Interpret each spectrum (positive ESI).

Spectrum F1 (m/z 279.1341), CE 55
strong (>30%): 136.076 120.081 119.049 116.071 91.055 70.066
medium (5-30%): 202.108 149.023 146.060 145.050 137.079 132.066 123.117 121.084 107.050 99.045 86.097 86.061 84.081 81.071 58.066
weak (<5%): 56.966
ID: Formula C14H18N2O4, ion [M+H]+. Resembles tyrosyl-proline (NC(Cc1ccc(O)cc1)C(=O)N1CCCC1C(=O)O) but not peak for peak; possibly an isomer. Eluted at 75 s.
Peaks:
70.066 = C4H8N+
84.081 = C5H10N+
86.097 = C5H12N+
91.055 = C7H7+
116.071 = C5H10NO2+
119.049 = C8H7O+
120.081 = C8H10N+
136.076 = C8H10NO+
149.023 = C8H5O3+

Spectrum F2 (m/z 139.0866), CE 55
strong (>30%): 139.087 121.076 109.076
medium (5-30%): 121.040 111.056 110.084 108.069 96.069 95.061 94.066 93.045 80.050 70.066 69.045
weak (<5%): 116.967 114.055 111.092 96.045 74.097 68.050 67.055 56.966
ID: Likely formula C7H10N2O ([M+H]+, ion C7H11N2O+). Confidence 0.88. Eluted at 77 s.
Peaks:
68.050 = C4H6N+
69.045 = C3H5N2+
70.066 = C4H8N+
80.050 = C5H6N+
93.045 = C5H5N2+
94.066 = C6H8N+
95.061 = C5H7N2+
96.045 = C5H6NO+
108.069 = C6H8N2+•
109.076 = C6H9N2+
111.056 = C5H7N2O+
121.076 = C7H9N2+
139.087 = C7H11N2O+ precursor
Possible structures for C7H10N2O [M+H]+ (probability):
0.15 2-(3-methylpyrazin-2-yl)ethanol, Cc1nccnc1CCO
0.15 2-(6-methylpyrazin-2-yl)ethanol, Cc1cncc(CCO)n1
0.05 2-(5-methylpyrazin-2-yl)ethanol, Cc1cnc(CCO)cn1
0.03 3-(2-methyl-1H-imidazol-5-yl)prop-2-en-1-ol, Cc1ncc(C=CCO)[nH]1
0.62 none of these

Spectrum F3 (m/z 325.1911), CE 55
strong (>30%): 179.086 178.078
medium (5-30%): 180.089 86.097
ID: Composition C20H25N2O2+; not identified further. Likely class: Fluorenes. Confidence 1.00. Eluted at 78 s.
Peaks:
86.097 = C5H12N+
178.078 = C14H10+•
179.086 = C14H11+

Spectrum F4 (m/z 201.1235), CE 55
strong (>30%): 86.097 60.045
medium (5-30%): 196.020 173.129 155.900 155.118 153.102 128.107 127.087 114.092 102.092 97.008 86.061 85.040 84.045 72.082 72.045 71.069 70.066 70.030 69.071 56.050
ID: Likely formula C9H16N2O3 ([M+H]+, ion C9H17N2O3+). Confidence 0.91. Eluted at 78 s.
Peaks:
56.050 = C3H6N+
60.045 = C2H6NO+
69.071 = C5H9+
70.030 = C3H4NO+
70.066 = C4H8N+
72.045 = C3H6NO+
72.082 = C4H10N+
84.045 = C4H6NO+
85.040 = C3H5N2O+
86.061 = C4H8NO+
86.097 = C5H12N+
102.092 = C5H12NO+
114.092 = C6H12NO+
127.087 = C6H11N2O+
128.107 = C7H14NO+
153.102 = C8H13N2O+
155.118 = C8H15N2O+
173.129 = C8H17N2O2+
Possible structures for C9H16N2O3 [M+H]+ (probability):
0.44 CC(C)CC1N=C(O)C(CO)N=C1O
0.05 Cyclo-(Ile-Ser), CCC(C)C1NC(=O)C(CO)NC1=O
0.51 none of these

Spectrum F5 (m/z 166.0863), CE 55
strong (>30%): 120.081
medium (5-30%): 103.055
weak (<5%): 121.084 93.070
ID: Phenylalanine, C9H11NO2, [M+H]+, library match (level 2). SMILES NC(Cc1ccccc1)C(=O)O No standard was run, so an isomer is possible. Eluted at 79 s.
Peaks:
93.070 = C7H9+
103.055 = C8H7+
120.081 = C8H10N+

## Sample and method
Organism or sample type: Bacteroides thetaiotaomicron
MS platform: Thermo Q-Exactive HF
Preparation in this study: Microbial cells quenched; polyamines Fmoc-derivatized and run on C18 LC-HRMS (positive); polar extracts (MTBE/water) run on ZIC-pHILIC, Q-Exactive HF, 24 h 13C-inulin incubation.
This injection: treatment: 13C-labelled inulin tracer; material: microbial cells; strain: ATCC 29148; time: 24 h; method: Fmoc-derivatization-LC-HRMS
Dataset: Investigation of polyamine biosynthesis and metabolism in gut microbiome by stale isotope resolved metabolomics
